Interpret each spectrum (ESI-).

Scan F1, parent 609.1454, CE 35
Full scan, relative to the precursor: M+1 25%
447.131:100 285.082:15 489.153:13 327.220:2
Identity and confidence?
The ion is C27H29O16-. It comes off at 2203 s.
Annotated peaks: 285.082 C9H17O10- | 447.131 C22H23O10- loss of C5H6O6

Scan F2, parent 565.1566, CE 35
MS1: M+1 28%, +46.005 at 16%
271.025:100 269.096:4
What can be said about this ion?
The ion is C26H29O14-. It comes off at 2718 s.

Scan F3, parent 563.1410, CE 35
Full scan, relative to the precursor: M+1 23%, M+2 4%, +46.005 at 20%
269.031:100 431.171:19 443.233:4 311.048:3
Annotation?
Formula C26H28O14 ([M-H]-), rings plus double bonds: 13. No structure assigned. It comes off at 3598 s.
Annotated peaks: 269.031 C11H9O8- | 431.171 C23H27O8- loss of C3O6

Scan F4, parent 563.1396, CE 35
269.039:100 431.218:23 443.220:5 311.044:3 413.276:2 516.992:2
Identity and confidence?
Ion C26H27O14-, likely [M-H]- of C26H28O14; structure open. It comes off at 4252 s.
Candidates for C26H28O14 [M-H]-, with the chance of each: Apiin, O=c1cc(-c2ccc(O)cc2)oc2cc(OC3OC(CO)C(O)C(O)C3OC3OCC(O)(CO)C3O)cc(O)c12, p=29% | O=c1cc(-c2ccc(O)cc2)oc2cc(OC3OC(CO)C(OC4OCC(O)(CO)C4O)C(O)C3O)cc(O)c12, p=5% | O=c1cc(-c2ccc(OC3OC(CO)C(OC4OC(CO)C(O)C4O)C(O)C3O)cc2)oc2cc(O)cc(O)c12, p=4% | lucidin 3-O-beta-primveroside, O=C1c2ccccc2C(=O)c2c1cc(OC1OC(COC3OCC(O)C(O)C3O)C(O)C(O)C1O)c(CO)c2O, p=4% | O=c1cc(-c2ccc(O)cc2)oc2cc(OC3OC(CO)C(O)C(O)C3OC3OCC(O)C(O)C3O)cc(O)c12, p=4% | none of these, p=54%

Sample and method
Listed for the study as a whole: Petroselinum crispum, blank sample
Mass spectrometer: LTQ-FT (Thermo Fisher Scientific)
This injection: cultivar: Paramount; tissue: shoot; treatment: greenhouse grown
Project: LC-MS analysis of parsley
Accession: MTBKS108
